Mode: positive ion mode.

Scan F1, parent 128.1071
(55.0551,154),
(69.0341,160),
(70.0658,9999) C4H8N+ (C3H6O lost),
(71.0497,141),
(71.0692,151),
(72.0814,102),
(82.0655,146),
(83.0860,506) C6H11+ (CH3NO lost),
(84.0813,322),
(86.0605,419) C4H8NO+ (C3H6 lost),
(88.0762,369),
(92.0227,189),
(96.0684,125),
(110.0966,331),
(111.0920,410),
(128.1071,5790) C7H14NO+ precursor
The ion is C7H14NO+. Confidence 0.99. Observed at 5.7 min.

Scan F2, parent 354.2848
(55.0550,149),
(57.0707,494) C4H9+,
(59.0499,2066) C3H7O+,
(69.0705,260),
(83.0861,325),
(87.0446,1052) C4H7O2+,
(89.0601,141),
(95.0860,308),
(101.0966,370),
(103.0757,9999) C5H11O2+,
(104.0793,143),
(119.0701,170),
(142.1229,142),
(175.1329,657) C9H19O3+,
(284.3310,597),
(325.1536,294),
(336.3263,284),
(354.2888,227) C17H40NO6+ precursor
Ion C17H40NO6+, likely [M+NH4]+ of C17H36O6; structure open. Class: Organooxygen compounds. Confidence 0.93. Observed at 5.7 min.
Ranked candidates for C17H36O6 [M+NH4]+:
- CCCCOCCOCCOCOCCOCCOCCCC (0.42)
- something else (0.58)

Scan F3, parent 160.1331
(58.0659,431) C3H8N+,
(72.0451,2898) C3H6NO+ (C5H12O lost),
(72.0814,232),
(84.0813,9999) C5H10N+ (C3H8O2 lost),
(85.0847,168),
(92.0228,135),
(98.9848,832),
(99.0806,147),
(114.1031,407),
(116.9683,172),
(117.9634,585),
(117.9716,149),
(133.0759,129),
(142.0984,274),
(142.1226,9027) C8H16NO+ (H2O lost),
(143.0817,676),
(143.1261,287),
(160.1332,142) C8H18NO2+ precursor
The ion is C8H18NO2+. Confidence 1.00. Observed at 5.8 min.

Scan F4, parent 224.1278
(58.0658,699) C3H8N+,
(60.0815,332) C3H10N+,
(67.0549,224) C5H7+,
(79.0548,1565) C6H7+,
(81.0702,223) C6H9+,
(91.0547,692) C7H7+,
(93.0703,4692) C7H9+,
(95.0496,247) C6H7O+,
(95.0864,184),
(98.9846,269),
(107.0855,964) C8H11+,
(121.0649,2484) C8H9O+,
(121.1012,224) C9H13+,
(122.8807,241),
(149.0225,203),
(163.1475,746),
(165.0544,3806) C9H9O3+ (C3H9N lost),
(224.1275,9999) C12H18NO3+ precursor
The ion is C12H18NO3+. Confidence 1.00. Observed at 5.8 min.
Ranked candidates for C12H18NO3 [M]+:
- tyrosine betaine, C[N+](C)(C)C(Cc1ccc(O)cc1)C(=O)O (0.10)
- C[N+](C)(C)CC(OC(=O)O)c1ccccc1 (in silico) (0.05)
- something else (0.85)

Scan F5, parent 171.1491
(55.0549,301) C4H7+,
(58.0659,108),
(68.0500,128),
(70.0657,668) C4H8N+,
(72.0451,5200) C3H6NO+ (C6H13N lost),
(72.0813,126),
(83.0861,1398) C6H11+ (C3H8N2O lost),
(84.0814,88),
(89.0714,7367) C3H9N2O+ (C6H10 lost),
(90.0742,89),
(92.0212,139),
(110.0966,124),
(111.0920,1391) C6H11N2+ (C3H8O lost),
(112.0955,106),
(112.1121,392) C7H14N+ (C2H5NO lost),
(128.1069,133),
(148.9768,256),
(171.1489,9999) C9H19N2O+ precursor
Ion C9H19N2O+, likely [M+H]+ of C9H18N2O; structure open. Confidence 0.92. Observed at 5.8 min.
Ranked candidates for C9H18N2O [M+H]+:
- 3-Cyclohexyl-1,1-dimethylurea, CN(C)C(=O)NC1CCCCC1 (0.28)
- something else (0.72)

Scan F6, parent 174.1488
(58.0660,1067) C3H8N+,
(86.0065,231),
(88.0221,3383),
(92.0231,333),
(98.0969,8935) C6H12N+ (C3H8O2 lost),
(99.1001,286),
(107.0499,158),
(111.0444,163),
(112.0184,130),
(114.0920,127),
(114.9525,689),
(116.9667,129),
(130.0322,3340),
(132.0810,318),
(150.9752,579),
(156.1382,9999) C9H18NO+ (H2O lost),
(157.1416,249),
(174.1481,263) C9H20NO2+ precursor
The ion is C9H20NO2+. Possibly formed in the source. Confidence 1.00. Observed at 5.8 min.

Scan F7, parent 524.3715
(57.0705,183),
(60.0815,745) C3H10N+,
(71.0735,113),
(71.0860,253),
(73.0289,120),
(86.0969,2477) C5H12N+,
(89.0601,329),
(95.0862,115),
(104.1073,7021) C5H14NO+,
(124.9998,1117) C2H6O4P+,
(184.0732,9999) C5H15NO4P+,
(185.0758,114),
(258.1100,246),
(506.3609,691) C26H53NO6P+ (H2O lost),
(524.3702,4853) C26H55NO7P+ precursor
lysophosphatidylcholine; LPC 18:0; C26H54NO7P; [M+H]+. The spectrum gives chain length, not branching or attachment site. Observed at 5.8 min.

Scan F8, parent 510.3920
(57.0706,612) C4H9+,
(58.0659,221),
(59.0610,367),
(60.0815,629) C3H10N+,
(71.0862,686) C5H11+,
(73.0289,397),
(85.1017,502) C6H13+,
(86.0970,2003) C5H12N+,
(89.0603,398),
(92.0194,258),
(104.1073,9999) C5H14NO+,
(105.1107,215),
(111.0442,201),
(124.9999,1032) C2H6O4P+,
(133.0862,185),
(184.0732,2386) C5H15NO4P+,
(315.3444,572),
(510.3926,4419) C26H57NO6P+ precursor
LPC O-18:0, C26H56NO6P, [M+H]+ (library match). The spectrum gives chain length, not branching or attachment site. Compound class: ether lysophosphatidylcholine. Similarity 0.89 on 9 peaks. Observed at 5.8 min.

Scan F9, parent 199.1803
(55.0553,204),
(58.0659,186),
(69.0706,249),
(72.0450,1152) C3H6NO+,
(74.0971,9999) C4H12N+,
(83.0861,826) C6H11+,
(92.0220,757),
(98.0969,3108) C6H12N+,
(98.9758,2739),
(99.1000,301),
(100.0761,3462) C5H10NO+ (C6H13N lost),
(116.9861,996),
(117.1023,343),
(134.9962,237),
(139.1228,275),
(182.0635,187),
(199.1805,4685) C11H23N2O+ precursor
Ion C11H23N2O+, likely [M+H]+ of C11H22N2O; structure open. Confidence 0.97. Observed at 5.9 min.
Ranked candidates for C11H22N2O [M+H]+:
- 3-cyclohexyl-1,1-diethylurea, CCN(CC)C(=O)NC1CCCCC1 (0.14)
- something else (0.86)

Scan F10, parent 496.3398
(57.0706,803) C4H9+,
(59.0609,211),
(60.0816,1034) C3H10N+,
(71.0861,788) C5H11+,
(85.1017,518) C6H13+,
(86.0970,2588) C5H12N+,
(89.0602,305),
(92.0193,306),
(92.0243,273),
(104.1074,6816) C5H14NO+,
(109.1008,208),
(111.1169,167),
(124.9999,1227) C2H6O4P+,
(129.0546,200),
(168.0770,188),
(184.0732,9999) C5H15NO4P+,
(478.3292,759) C24H49NO6P+ (H2O lost),
(496.3380,4792) C24H51NO7P+ precursor
[M+H]+ of LPC 16:0, C24H50NO7P (rule-based lipid annotation). The spectrum gives chain length, not branching or attachment site. Observed at 5.9 min.

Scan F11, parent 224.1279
(58.0659,1096) C3H8N+,
(60.0814,534) C3H10N+,
(79.0549,1246) C6H7+,
(91.0546,701) C7H7+,
(93.0703,4394) C7H9+,
(98.9845,282),
(105.0452,187),
(109.1015,164),
(119.0499,229) C8H7O+,
(121.0649,2373) C8H9O+,
(121.1012,194) C9H13+,
(150.1681,146),
(163.1468,220),
(165.0546,4641) C9H9O3+ (C3H9N lost),
(190.8796,149),
(224.1278,9999) C12H18NO3+ precursor
The ion is C12H18NO3+. Confidence 1.00. Observed at 5.9 min.
Ranked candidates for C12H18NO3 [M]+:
- tyrosine betaine, C[N+](C)(C)C(Cc1ccc(O)cc1)C(=O)O (0.10)
- C[N+](C)(C)CC(OC(=O)O)c1ccccc1 (in silico) (0.05)
- something else (0.85)

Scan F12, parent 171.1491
(55.0550,402) C4H7+,
(58.0659,127),
(68.0500,95),
(70.0658,704) C4H8N+,
(72.0451,5463) C3H6NO+ (C6H13N lost),
(72.0814,71),
(83.0861,1594) C6H11+ (C3H8N2O lost),
(84.0812,127),
(86.0970,111),
(89.0715,6752) C3H9N2O+ (C6H10 lost),
(90.0744,72),
(110.0967,125),
(111.0919,1157) C6H11N2+ (C3H8O lost),
(112.0953,88),
(112.1124,380) C7H14N+ (C2H5NO lost),
(128.1074,97),
(148.9770,351),
(171.1490,9999) C9H19N2O+ precursor
Ion C9H19N2O+, likely [M+H]+ of C9H18N2O; structure open. Confidence 0.92. Observed at 6.0 min.
Ranked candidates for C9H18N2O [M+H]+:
- 3-Cyclohexyl-1,1-dimethylurea, CN(C)C(=O)NC1CCCCC1 (0.28)
- something else (0.72)

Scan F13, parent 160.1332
(58.0658,498) C3H8N+,
(72.0451,2607) C3H6NO+ (C5H12O lost),
(72.0815,192),
(84.0814,9999) C5H10N+ (C3H8O2 lost),
(85.0848,195),
(92.0208,269),
(98.9846,770),
(99.0807,144),
(105.0705,153),
(114.0553,154),
(114.1028,268),
(116.9680,259),
(117.9632,248),
(142.0978,468),
(142.1226,9438) C8H16NO+ (H2O lost),
(143.0818,276),
(143.1262,476),
(160.1338,167) C8H18NO2+ precursor
The ion is C8H18NO2+. Confidence 1.00. Observed at 6.0 min.

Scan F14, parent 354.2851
(57.0707,345),
(59.0499,1813) C3H7O+,
(81.0705,238),
(83.0860,319),
(87.0446,1269) C4H7O2+,
(89.0600,276),
(92.0240,224),
(95.0859,120),
(101.0965,290),
(103.0757,9999) C5H11O2+,
(104.0791,247),
(119.0702,332),
(142.1229,250),
(163.1330,292),
(175.1330,695) C9H19O3+,
(195.0365,269),
(325.1527,134),
(354.2877,254) C17H40NO6+ precursor
Ion C17H40NO6+, likely [M+NH4]+ of C17H36O6; structure open. Class: Organooxygen compounds. Confidence 0.94. Observed at 6.0 min.
Ranked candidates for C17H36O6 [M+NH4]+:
- CCCCOCCOCCOCOCCOCCOCCCC (0.42)
- something else (0.58)

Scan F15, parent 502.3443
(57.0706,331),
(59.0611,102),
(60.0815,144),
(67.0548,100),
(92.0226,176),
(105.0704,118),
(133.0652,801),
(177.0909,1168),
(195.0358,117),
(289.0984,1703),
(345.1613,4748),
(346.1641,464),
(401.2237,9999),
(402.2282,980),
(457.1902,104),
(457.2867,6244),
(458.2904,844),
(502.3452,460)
No confident match or formula. Observed at 6.0 min.

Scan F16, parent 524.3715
(57.0707,129),
(59.0611,258),
(60.0816,799) C3H10N+,
(71.0861,279),
(73.0289,121),
(81.0703,285),
(86.0969,2407) C5H12N+,
(89.0602,248),
(92.0188,144),
(92.0246,124),
(95.0860,140),
(104.1074,7782) C5H14NO+,
(105.1103,126),
(124.9999,1204) C2H6O4P+,
(184.0733,9999) C5H15NO4P+,
(341.3027,122),
(506.3587,730),
(524.3689,5146) C26H55NO7P+ precursor
Level 3: LPC 18:0 | C26H54NO7P | [M+H]+. Observed at 6.0 min.

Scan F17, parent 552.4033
(59.0611,113),
(60.0815,416) C3H10N+,
(86.0969,1476) C5H12N+,
(92.0216,262),
(97.0764,310),
(104.1074,258),
(120.0808,581) C8H10N+,
(124.9997,791) C2H6O4P+,
(142.9384,2798),
(184.0731,9999) C5H15NO4P+,
(388.3227,110),
(511.2814,384),
(552.4009,1367) C28H59NO7P+ precursor
Level 3: LPC 20:0 | C28H58NO7P | [M+H]+. Observed at 6.0 min.

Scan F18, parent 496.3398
(57.0706,617) C4H9+,
(59.0611,629),
(60.0815,763) C3H10N+,
(69.0706,611) C5H9+,
(71.0861,942) C5H11+,
(73.0288,285),
(83.0860,213),
(85.1018,272),
(86.0969,2336) C5H12N+,
(89.0603,663),
(92.0208,663),
(95.0859,326),
(104.1073,7182) C5H14NO+,
(111.0445,249),
(124.9998,1015) C2H6O4P+,
(184.0732,9999) C5H15NO4P+,
(478.3301,320),
(496.3394,5126) C24H51NO7P+ precursor
Level 3: LPC 16:0 | C24H50NO7P | [M+H]+. Observed at 6.1 min.

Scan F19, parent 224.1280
(58.0660,1163) C3H8N+,
(60.0816,332) C3H10N+,
(79.0548,1534) C6H7+,
(91.0548,612) C7H7+,
(92.0186,205),
(92.0234,220),
(93.0703,4533) C7H9+,
(95.0860,275) C7H11+,
(98.9846,287),
(107.0856,214) C8H11+,
(116.9677,209),
(121.0649,2386) C8H9O+,
(147.1170,185),
(149.0231,176),
(163.0381,186),
(165.0543,4763) C9H9O3+ (C3H9N lost),
(166.0575,184),
(224.1276,9999) C12H18NO3+ precursor
The ion is C12H18NO3+. Confidence 1.00. Observed at 6.1 min.
Ranked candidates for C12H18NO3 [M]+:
- tyrosine betaine, C[N+](C)(C)C(Cc1ccc(O)cc1)C(=O)O (0.10)
- C[N+](C)(C)CC(OC(=O)O)c1ccccc1 (in silico) (0.05)
- something else (0.85)

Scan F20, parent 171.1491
(55.0548,296),
(58.0659,82),
(68.0499,82),
(70.0658,787) C4H8N+,
(72.0450,5712) C3H6NO+ (C6H13N lost),
(83.0861,1333) C6H11+ (C3H8N2O lost),
(84.0809,108),
(86.0966,78),
(89.0714,7406) C3H9N2O+ (C6H10 lost),
(92.0216,363),
(109.1011,113),
(110.0966,282),
(111.0919,1177) C6H11N2+ (C3H8O lost),
(112.0952,79),
(112.1124,529) C7H14N+ (C2H5NO lost),
(148.9769,418),
(171.1488,9999) C9H19N2O+ precursor
Ion C9H19N2O+, likely [M+H]+ of C9H18N2O; structure open. Confidence 0.92. Observed at 6.1 min.
Ranked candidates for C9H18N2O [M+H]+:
- 3-Cyclohexyl-1,1-dimethylurea, CN(C)C(=O)NC1CCCCC1 (0.28)
- something else (0.72)

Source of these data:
Organism or sample type: Homo sapiens
Instrument: Q-Exactive MS
Study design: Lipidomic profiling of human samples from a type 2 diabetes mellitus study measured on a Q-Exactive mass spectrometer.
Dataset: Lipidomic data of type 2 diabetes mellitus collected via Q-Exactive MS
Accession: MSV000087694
